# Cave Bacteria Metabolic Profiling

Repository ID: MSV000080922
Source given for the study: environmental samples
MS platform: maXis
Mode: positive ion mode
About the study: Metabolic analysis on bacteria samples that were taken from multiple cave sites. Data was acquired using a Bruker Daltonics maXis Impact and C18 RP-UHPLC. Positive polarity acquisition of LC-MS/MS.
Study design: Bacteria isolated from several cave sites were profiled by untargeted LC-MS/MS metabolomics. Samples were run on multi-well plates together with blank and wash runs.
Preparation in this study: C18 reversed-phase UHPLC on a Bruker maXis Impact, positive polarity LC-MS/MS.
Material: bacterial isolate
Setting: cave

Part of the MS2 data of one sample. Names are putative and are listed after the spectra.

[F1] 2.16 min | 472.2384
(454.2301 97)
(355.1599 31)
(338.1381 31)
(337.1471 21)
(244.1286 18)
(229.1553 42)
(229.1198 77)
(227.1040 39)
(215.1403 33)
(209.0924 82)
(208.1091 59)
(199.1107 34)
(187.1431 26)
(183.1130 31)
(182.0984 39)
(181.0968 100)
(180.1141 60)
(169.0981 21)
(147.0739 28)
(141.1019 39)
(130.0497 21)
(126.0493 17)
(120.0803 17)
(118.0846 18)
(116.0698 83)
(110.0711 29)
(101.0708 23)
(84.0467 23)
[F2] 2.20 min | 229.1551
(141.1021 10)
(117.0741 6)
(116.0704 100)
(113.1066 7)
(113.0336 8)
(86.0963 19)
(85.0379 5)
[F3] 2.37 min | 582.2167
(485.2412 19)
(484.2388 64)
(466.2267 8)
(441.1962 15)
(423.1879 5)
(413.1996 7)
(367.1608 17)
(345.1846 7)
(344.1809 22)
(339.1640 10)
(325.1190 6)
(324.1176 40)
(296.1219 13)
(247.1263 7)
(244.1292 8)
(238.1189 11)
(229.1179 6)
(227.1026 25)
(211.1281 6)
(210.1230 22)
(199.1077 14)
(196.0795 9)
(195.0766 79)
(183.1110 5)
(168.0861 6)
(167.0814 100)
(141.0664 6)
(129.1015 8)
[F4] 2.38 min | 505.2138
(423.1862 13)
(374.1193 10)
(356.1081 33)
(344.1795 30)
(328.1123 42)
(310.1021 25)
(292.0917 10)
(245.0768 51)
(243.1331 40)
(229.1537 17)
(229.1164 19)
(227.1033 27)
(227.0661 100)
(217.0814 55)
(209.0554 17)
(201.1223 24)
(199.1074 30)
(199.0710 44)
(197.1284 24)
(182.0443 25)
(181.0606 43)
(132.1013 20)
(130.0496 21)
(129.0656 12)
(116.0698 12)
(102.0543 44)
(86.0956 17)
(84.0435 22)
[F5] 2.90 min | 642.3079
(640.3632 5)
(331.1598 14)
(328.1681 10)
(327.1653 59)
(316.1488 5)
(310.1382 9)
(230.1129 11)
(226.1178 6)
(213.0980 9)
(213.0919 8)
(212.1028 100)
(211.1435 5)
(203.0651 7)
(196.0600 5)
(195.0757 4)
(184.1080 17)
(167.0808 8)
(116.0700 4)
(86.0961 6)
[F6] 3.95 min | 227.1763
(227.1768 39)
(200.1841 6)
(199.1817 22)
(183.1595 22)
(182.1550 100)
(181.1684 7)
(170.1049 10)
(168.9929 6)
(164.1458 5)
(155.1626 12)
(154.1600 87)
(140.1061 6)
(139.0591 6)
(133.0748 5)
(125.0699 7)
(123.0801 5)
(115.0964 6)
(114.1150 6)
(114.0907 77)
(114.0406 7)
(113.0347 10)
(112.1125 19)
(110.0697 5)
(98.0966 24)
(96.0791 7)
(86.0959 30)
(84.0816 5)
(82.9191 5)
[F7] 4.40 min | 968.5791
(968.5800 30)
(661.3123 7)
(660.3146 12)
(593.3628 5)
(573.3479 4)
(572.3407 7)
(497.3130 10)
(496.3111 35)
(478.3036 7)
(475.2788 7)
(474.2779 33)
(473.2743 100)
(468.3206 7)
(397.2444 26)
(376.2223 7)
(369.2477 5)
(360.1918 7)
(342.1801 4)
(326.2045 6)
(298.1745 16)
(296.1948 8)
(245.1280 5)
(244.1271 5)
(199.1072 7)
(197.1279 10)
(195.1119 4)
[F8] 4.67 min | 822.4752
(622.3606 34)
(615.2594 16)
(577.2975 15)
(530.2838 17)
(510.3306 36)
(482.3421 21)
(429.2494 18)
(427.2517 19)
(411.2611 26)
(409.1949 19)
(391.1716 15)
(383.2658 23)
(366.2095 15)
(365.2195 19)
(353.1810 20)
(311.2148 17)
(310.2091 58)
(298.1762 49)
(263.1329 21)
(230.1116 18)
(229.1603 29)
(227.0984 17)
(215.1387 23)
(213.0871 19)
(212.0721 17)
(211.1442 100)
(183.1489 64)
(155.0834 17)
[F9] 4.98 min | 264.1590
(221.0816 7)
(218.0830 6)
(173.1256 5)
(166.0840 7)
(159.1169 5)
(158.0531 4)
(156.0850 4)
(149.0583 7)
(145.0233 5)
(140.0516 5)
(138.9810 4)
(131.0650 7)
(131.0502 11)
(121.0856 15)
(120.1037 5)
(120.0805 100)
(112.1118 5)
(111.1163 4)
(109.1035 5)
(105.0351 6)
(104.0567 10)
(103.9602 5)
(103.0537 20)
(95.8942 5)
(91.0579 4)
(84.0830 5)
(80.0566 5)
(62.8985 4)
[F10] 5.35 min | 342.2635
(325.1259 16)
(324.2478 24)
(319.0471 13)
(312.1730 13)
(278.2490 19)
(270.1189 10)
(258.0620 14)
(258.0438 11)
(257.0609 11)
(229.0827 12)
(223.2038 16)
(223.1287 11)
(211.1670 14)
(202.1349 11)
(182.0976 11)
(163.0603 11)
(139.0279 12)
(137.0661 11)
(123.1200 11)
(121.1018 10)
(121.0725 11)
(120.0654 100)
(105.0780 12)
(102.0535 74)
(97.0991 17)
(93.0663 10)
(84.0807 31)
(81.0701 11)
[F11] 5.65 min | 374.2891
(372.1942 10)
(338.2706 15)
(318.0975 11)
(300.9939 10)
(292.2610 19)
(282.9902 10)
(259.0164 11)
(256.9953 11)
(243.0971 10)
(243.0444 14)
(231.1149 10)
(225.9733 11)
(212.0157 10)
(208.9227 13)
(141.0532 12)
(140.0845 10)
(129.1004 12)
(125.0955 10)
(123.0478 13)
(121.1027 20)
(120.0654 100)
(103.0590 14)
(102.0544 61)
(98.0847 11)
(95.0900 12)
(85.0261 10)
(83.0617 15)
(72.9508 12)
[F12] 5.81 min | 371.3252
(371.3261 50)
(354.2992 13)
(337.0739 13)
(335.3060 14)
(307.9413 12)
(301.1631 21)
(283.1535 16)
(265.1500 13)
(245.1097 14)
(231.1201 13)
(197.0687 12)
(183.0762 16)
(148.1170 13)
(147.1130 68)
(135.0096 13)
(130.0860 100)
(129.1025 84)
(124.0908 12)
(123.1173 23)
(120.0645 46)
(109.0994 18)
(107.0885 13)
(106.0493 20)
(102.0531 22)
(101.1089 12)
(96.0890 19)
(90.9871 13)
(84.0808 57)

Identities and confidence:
F1 (472.2384): C20H34N5O8+; most likely C20H33N5O8 as [M+H]+. No structure assigned.
Peak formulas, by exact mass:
454.2301 C20H32N5O7+ (H2O lost)
355.1599 C15H23N4O6+
244.1286 C10H18N3O4+
229.1553 C11H21N2O3+
227.1040 C10H15N2O4+
215.1403 C10H19N2O3+
209.0924 C10H13N2O3+
208.1091 C10H14N3O2+
199.1107 C14H15O+
187.1431 C9H19N2O2+
183.1130 C9H15N2O2+
181.0968 C9H13N2O2+
180.1141 C9H14N3O+
169.0981 C8H13N2O2+
141.1019 C7H13N2O+
130.0497 C5H8NO3+
120.0803 C8H10N+
116.0698 C5H10NO2+
110.0711 C5H8N3+
101.0708 C4H9N2O+
Chance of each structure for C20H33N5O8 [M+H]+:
13% CC(C)C(NC(=O)C(CCC(=O)O)NC(=O)C1CCCN1C(=O)C(N)CCC(N)=O)C(=O)O (in silico)
87% other
F2 (229.1551): C11H21N2O3+; most likely C11H20N2O3 as [M+H]+. No structure assigned.
Peak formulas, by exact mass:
141.1021 C7H13N2O+ (C4H8O2 lost)
116.0704 C5H10NO2+
113.1066 C6H13N2+
113.0336 C4H5N2O2+
86.0963 C5H12N+
85.0379 C3H5N2O+
F3 (582.2167): C21H37N5O12P+; most likely C21H36N5O12P as [M+H]+. No structure assigned.
Peak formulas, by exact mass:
484.2388 C21H34N5O8+ (H3PO4 lost)
129.1015 C6H13N2O+
F4 (505.2138): C20H33N4O11+; most likely C20H32N4O11 as [M+H]+. No structure assigned. Likely class: Polypeptides.
Peak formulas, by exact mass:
356.1081 C14H18N3O8+
328.1123 C13H18N3O7+
310.1021 C13H16N3O6+
245.0768 C9H13N2O6+
243.1331 C11H19N2O4+
229.1537 C11H21N2O3+
227.1033 C10H15N2O4+
227.0661 C9H11N2O5+
217.0814 C8H13N2O5+
209.0554 C9H9N2O4+
201.1223 C9H17N2O3+
199.1074 C9H15N2O3+
199.0710 C8H11N2O4+
197.1284 C10H17N2O2+
182.0443 C8H8NO4+
181.0606 C8H9N2O3+
132.1013 C6H14NO2+
130.0496 C5H8NO3+
129.0656 C5H9N2O2+
116.0698 C5H10NO2+
102.0543 C4H8NO2+
86.0956 C5H12N+
84.0435 C4H6NO+
F5 (642.3079): C27H44N7O11+; most likely C27H43N7O11 as [M+H]+. No structure assigned.
Peak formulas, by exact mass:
226.1178 C10H16N3O3+
212.1028 C9H14N3O3+
211.1435 C11H19N2O2+
195.0757 C9H11N2O3+
184.1080 C8H14N3O2+
167.0808 C8H11N2O2+
116.0700 C5H10NO2+
86.0961 C5H12N+
F6 (227.1763): Ion formula C12H23N2O2+; adduct and structure open. Likely class: Carboxylic acids and derivatives. Estimated probability 1.00.
Peak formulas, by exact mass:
227.1768 C12H23N2O2+ precursor
199.1817 C11H23N2O+ (CO lost)
182.1550 C11H20NO+ (CH3NO lost)
181.1684 C11H21N2+ (CH2O2 lost)
154.1600 C10H20N+ (C2H3NO2 lost)
140.1061 C8H14NO+ (C4H9NO lost)
125.0699 C6H9N2O+
123.0801 C8H11O+
114.0907 C6H12NO+
113.0347 C4H5N2O2+
112.1125 C7H14N+
98.0966 C6H12N+
96.0791 C6H10N+
86.0959 C5H12N+
84.0816 C5H10N+
F7 (968.5791): C49H78N9O11+; most likely C49H77N9O11 as [M+H]+. No structure assigned. Likely class: Polypeptides. Estimated probability 0.90.
Chance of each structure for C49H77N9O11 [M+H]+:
38% CC(C)CC(NC(=O)C(Cc1ccccc1)NC(=O)C1CCCN1C(=O)C1CCCN1C(=O)C(NC(=O)C(NC(=O)C(NC(=O)C1CCCN1C(=O)C(N)C(C)O)C(C)C)C(C)C)C(C)C)C(=O)O
62% other
F8 (822.4752): No annotation.
F9 (264.1590): C15H22NO3+; most likely C15H21NO3 as [M+H]+. No structure assigned. Likely class: Carboxylic acids and derivatives.
Peak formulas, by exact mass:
159.1169 C12H15+
149.0583 C9H9O2+
131.0502 C9H7O+
120.1037 C5H14NO2+
120.0805 C8H10N+
112.1118 C7H14N+
111.1163 C8H15+
105.0351 C7H5O+
103.0537 C8H7+
Chance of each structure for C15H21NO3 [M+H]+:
43% Phe-C6:0, CCCCCC(=O)NC(Cc1ccccc1)C(=O)O
20% 2-(4-methylpentanoylamino)-3-phenylpropanoic acid, CC(C)CCC(=O)NC(Cc1ccccc1)C(=O)O
37% other
F10 (342.2635): Ion formula C19H36NO4+; adduct and structure open. Likely class: Carboxylic acids and derivatives.
Peak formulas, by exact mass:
278.2490 C18H32NO+ (CH2O2 + H2O lost)
223.2038 C15H27O+
211.1670 C13H23O2+
121.1018 C9H13+
120.0654 C4H10NO3+
102.0535 C4H8NO2+
84.0807 C5H10N+
81.0701 C6H9+
F11 (374.2891): Ion formula C20H40NO5+; adduct and structure open. Estimated probability 0.92.
Peak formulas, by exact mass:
338.2706 C20H36NO3+ (2 H2O lost)
292.2610 C19H34NO+ (CH6O4 lost)
141.0532 C7H9O3+
125.0955 C8H13O+
121.1027 C9H13+
120.0654 C4H10NO3+
102.0544 C4H8NO2+
F12 (371.3252): Ion formula C21H43N2O3+; adduct and structure open.
Peak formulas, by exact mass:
371.3261 C21H43N2O3+ precursor
354.2992 C21H40NO3+ (NH3 lost)
335.3060 C21H39N2O+ (2 H2O lost)
147.1130 C6H15N2O2+
130.0860 C6H12NO2+
129.1025 C6H13N2O+
123.1173 C9H15+
120.0645 C4H10NO3+
109.0994 C8H13+
106.0493 C3H8NO3+
101.1089 C5H13N2+
84.0808 C5H10N+
